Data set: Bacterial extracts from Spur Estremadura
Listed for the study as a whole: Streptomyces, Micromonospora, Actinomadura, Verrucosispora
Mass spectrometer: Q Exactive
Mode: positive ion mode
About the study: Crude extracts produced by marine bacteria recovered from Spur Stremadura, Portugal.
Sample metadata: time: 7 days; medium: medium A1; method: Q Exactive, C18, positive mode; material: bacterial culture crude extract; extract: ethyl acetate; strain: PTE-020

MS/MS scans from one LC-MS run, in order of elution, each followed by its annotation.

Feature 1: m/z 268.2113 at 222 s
84.0814,263|86.0970,993|90.9771,370|99.0809,443 <C6H11O+>|105.0700,455 <C8H9+>|
107.0494,2080 <C7H7O+>|108.0527,1356|114.0552,275|115.0758,575 <C6H11O2+>|117.0912,10000 <C6H13O2+>|
135.1017,348|161.1072,3276|162.1108,4211|175.1328,2224 <C9H19O3+>|193.1435,239|
227.1388,2257|233.1747,514 <C12H25O4+>|251.1851,8755 <C12H27O5+>
Ion C12H30NO5+, likely [M+NH4]+ of C12H26O5; structure open. Likely class: Organooxygen compounds.
Structure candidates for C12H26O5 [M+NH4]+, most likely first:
3-[3-[3-(3-hydroxypropoxy)propoxy]propoxy]propan-1-ol, OCCCOCCCOCCCOCCCO: 0.22
CC(O)COCC(C)OC(C)COCC(C)O: 0.10
CC(O)COC(C)COCC(C)OCC(C)O: 0.03
none of these: 0.65

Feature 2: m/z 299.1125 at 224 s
89.0602,833 <C4H9O2+>|149.0233,10000 <C8H5O3+>|163.0388,1591 <C9H7O3+>|193.0495,1990 <C10H9O4+>|267.1124,293|
281.1017,363
Ion C14H19O7+, likely [M+H]+ of C14H18O7; structure open. Likely class: Benzene and substituted derivatives.
Structure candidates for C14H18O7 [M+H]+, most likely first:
O=C(OCCO)c1ccccc1C(=O)OCCOCCO (in silico): 0.13
2-[2-[2-(2-hydroxyethoxy)ethoxy]ethoxycarbonyl]benzoic acid, O=C(O)c1ccccc1C(=O)OCCOCCOCCO: 0.09
none of these: 0.78

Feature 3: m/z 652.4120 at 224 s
87.0444,1406 <C4H7O2+>|89.0602,10000 <C4H9O2+>|131.0702,440 <C6H11O3+>|133.0859,6235 <C6H13O3+>|175.0970,222 <C8H15O4+>|
177.1122,1896 <C8H17O4+>|221.1387,284 <C10H21O5+>|305.1861,249|305.2130,300|305.2411,216|
309.1885,254|410.3069,204|635.3846,688
Level 3: C28H58O15 | [M+NH4]+ | HO-PEG14-OH or isomer | OCCOCCOCCOCCOCCOCCOCCOCCOCCOCCOCCOCCOCCOCCO

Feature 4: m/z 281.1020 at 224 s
88.0761,292|89.0602,2256 <C4H9O2+>|95.0494,329|96.0449,359|108.0449,500|
121.0647,1335 <C8H9O+>|125.0960,285|126.0551,537|130.0651,1093|133.0858,437 <C6H13O3+>|
144.0802,413|147.0915,395|149.0232,4485 <C8H5O3+>|152.0700,423|161.1073,3103|
163.0388,6685 <C9H7O3+>|193.0495,10000 <C10H9O4+>|206.0942,483|215.0997,606|217.0763,631|
218.1170,357|219.0909,409|234.9071,327|235.0864,399|236.1275,322|
238.0459,1205 <C11H10O6+•>|238.1095,372|239.0795,772|240.0819,3948|245.0722,561|
249.0747,442 <C13H13O5+>|258.0514,560|263.0814,4363|265.0984,312|272.1271,790|
281.0987,3513 <C14H17O6+ precursor>
Composition C14H17O6+; not identified further.

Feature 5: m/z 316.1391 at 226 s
89.0602,969 <C4H9O2+>|149.0233,10000 <C8H5O3+>|163.0388,1483 <C9H7O3+>|193.0495,3706|216.9818,332|
237.0755,394|281.1018,1395 <C14H17O6+>
Ion C14H22NO7+, likely [M+NH4]+ of C14H18O7; structure open. Likely class: Benzene and substituted derivatives.
Structure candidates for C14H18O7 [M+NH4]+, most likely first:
4-[2-[2-(2-hydroxyethoxy)ethoxy]ethoxycarbonyl]benzoic acid, O=C(O)c1ccc(C(=O)OCCOCCOCCO)cc1: 0.08
2-[2-[2-(2-hydroxyethoxy)ethoxy]ethoxycarbonyl]benzoic acid, O=C(O)c1ccccc1C(=O)OCCOCCOCCO: 0.07
O=C(OCCO)c1ccccc1C(=O)OCCOCCO (in silico): 0.04
none of these: 0.81

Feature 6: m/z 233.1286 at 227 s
84.0449,564 <C4H6NO+>|125.0709,349|130.0653,447 <C9H8N+>|132.0446,274|132.0808,941 <C9H10N+>|
159.0916,8096 <C10H11N2+>|160.0756,10000 <C10H10NO+>|177.1022,3940 <C10H13N2O+>|215.0869,244|215.1178,2500 <C13H15N2O+>|
233.1286,2725 <C13H17N2O2+ precursor>
Ion C13H17N2O2+, likely [M+H]+ of C13H16N2O2; structure open. Likely class: Indoles and derivatives.
Structure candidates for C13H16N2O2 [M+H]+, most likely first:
C3:0 Serotonin, CCC(=O)NCCc1c[nH]c2ccc(O)cc12 (in silico): 0.10
none of these: 0.90

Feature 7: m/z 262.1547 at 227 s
100.0396,10000 <C4H6NO2+>|109.1015,234|118.0652,1792 <C8H8N+>|127.1119,233|130.0651,633 <C9H8N+>|
157.0759,1066 <C10H9N2+>|158.0599,1122 <C10H8NO+>|171.0914,355|175.0864,4431 <C10H11N2O+>|199.0864,492 <C12H11N2O+>|
217.0969,5640 <C12H13N2O2+>|227.1638,305
Tentative composition C14H20N3O2+. This ion alone may not settle the call.

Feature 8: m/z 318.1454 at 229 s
83.0497,1654 <C5H7O+>|87.0448,360|99.0446,431 <C5H7O2+>|102.1278,352|121.1016,291|
148.0759,399|158.0606,467 <C10H8NO+>|159.0639,345|173.0704,307|189.0658,2269 <C10H9N2O2+>|
191.0814,6626 <C10H11N2O2+>|201.0662,503 <C11H9N2O2+>|203.0818,347|206.0921,1606 <C10H12N3O2+>|218.0922,10000 <C11H12N3O2+>|
219.0762,503 <C11H11N2O3+>|230.0923,305|232.0714,2488 <C11H10N3O3+>|236.1026,880 <C11H14N3O3+>|244.0718,591 <C12H10N3O3+>|
247.1333,317|255.1122,872 <C15H15N2O2+>|260.1396,434 <C14H18N3O2+>|265.1431,1432 <C13H19N3O3+•>|270.1234,497 <C15H16N3O2+>|
272.1389,2244 <C15H18N3O2+>|274.0363,346|277.0691,679|283.1548,366|288.1341,4067 <C15H18N3O3+>|
290.0309,374|290.1495,4236 <C15H20N3O3+>|295.1412,468|300.1341,6313 <C16H18N3O3+>|300.1682,302|
318.1454,8311 <C16H20N3O4+ precursor>
Tentative composition C16H20N3O4+.

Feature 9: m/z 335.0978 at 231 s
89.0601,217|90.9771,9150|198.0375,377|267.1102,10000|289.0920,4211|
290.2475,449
Not annotated.

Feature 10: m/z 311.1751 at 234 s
91.0546,323|107.0494,592 <C7H7O+>|119.0494,390|120.0809,1993 <C8H10N+>|136.0757,2607 <C8H10NO+>|
151.0753,5571 <C9H11O2+>|161.1072,10000 <C10H13N2+>|205.0969,353|238.1223,366|283.1439,583 <C17H19N2O2+>|
311.1776,211 <C19H23N2O2+ precursor>
Ion C19H23N2O2+, likely [M+H]+ of C19H22N2O2; structure open.

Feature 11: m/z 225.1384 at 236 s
113.9637,95|121.0647,90|156.0806,74|159.9687,72|166.0649,2189 <C12H8N+>|
167.0727,311|182.0836,720 <C12H10N2+•>|183.0915,3491 <C12H11N2+>|184.0753,88|225.1383,10000 <C15H17N2+ precursor>
Ion C15H17N2+, likely [M+H]+ of C15H16N2; structure open.

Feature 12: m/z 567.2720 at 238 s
101.0600,367|130.0651,10000 <C9H8N+>|132.0807,853 <C9H10N+>|142.1226,214|153.0656,210|
159.0915,231|160.1331,232|170.0599,1175 <C11H8NO+>|202.1436,520 <C10H20NO3+>|284.1390,8438 <C16H18N3O2+>|
392.3002,419
Composition C32H35N6O4+; not identified further. Likely class: Carboxylic acids and derivatives.

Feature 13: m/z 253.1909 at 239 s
121.0649,7915 <C8H9O+>|138.0912,5479 <C8H12NO+>|208.1330,10000 <C12H18NO2+>|212.1472,285
Composition C14H25N2O2+; not identified further. Likely class: Phenols.

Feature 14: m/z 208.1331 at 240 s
84.9601,981|93.0702,248|121.0648,10000 <C8H9O+>|125.9862,266|138.0912,3008 <C8H12NO+>|
143.9966,254|208.1329,1097 <C12H18NO2+ precursor>
Composition C12H18NO2+; not identified further. Likely class: Phenols.

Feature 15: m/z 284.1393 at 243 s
130.0652,10000 <C9H8N+ indolylmethyl (quinolinium)>|132.0807,647 <C9H10N+ (*Cc1c[nH]c2ccccc12)>|159.0915,257 <C10H11N2+ tryptophan immonium>|170.0599,1190 <C11H8NO+>|284.1391,2310 <C16H18N3O2+ precursor>
Level 2: cyclo(L-Trp-L-Pro) | C16H17N3O2 | [M+H]+ | O=C1NC(Cc2c[nH]c3ccccc23)C(=O)N2CCCC12. Compound class: Organic acids and derivatives / Carboxylic acids and derivatives.

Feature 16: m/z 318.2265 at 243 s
80.0501,244|81.0703,293|84.0446,234|90.0553,214|94.0652,348|
96.0448,382|98.0603,634 <C5H8NO+>|113.9636,219|116.0709,670 <C5H10NO2+>|123.1169,326|
124.0758,321|126.0550,1071 <C6H8NO2+>|142.0861,273|144.0655,4751 <C6H10NO3+>|160.0966,1073 <C7H14NO3+>|
162.0760,10000 <C6H12NO4+>|191.9860,219|300.2166,1703 <C16H30NO4+>|318.2267,4519 <C16H32NO5+ precursor>
Tentative composition C16H32NO5+.

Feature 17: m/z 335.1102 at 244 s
90.9771,180|105.0707,81 <C8H9+>|129.0523,1001 <C4H10NaO3+>|137.0461,160|151.0367,143 <C6H8NaO3+>|
207.0988,580 <C10H16NaO3+>|227.2265,64|229.2682,67|267.1087,116|277.0682,1214 <C12H14NaO6+>|
290.2461,90|305.1976,88|305.2253,89|335.1091,10000 <C15H20NaO7+ precursor>
Ion C15H20NaO7+, likely [M+Na]+ of C15H20O7; structure open.
Structure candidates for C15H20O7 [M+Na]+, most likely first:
COCCOC(=O)c1ccccc1C(=O)OCCOCCO (in silico): 0.10
CC(O)COC(=O)c1ccccc1C(=O)OCCOCCO (in silico): 0.03
none of these: 0.87

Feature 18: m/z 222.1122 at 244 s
111.9685,386|121.0649,10000 <C8H9O+>|122.0682,266|138.0913,709 <C8H12NO+>|139.9632,300|
149.0791,211|149.1069,261|157.9738,315|163.0752,2500 <C10H11O2+>|180.1018,5723 <C10H14NO2+>|
181.0235,319|222.1120,2208 <C12H16NO3+ precursor>
Composition C12H16NO3+; not identified further.
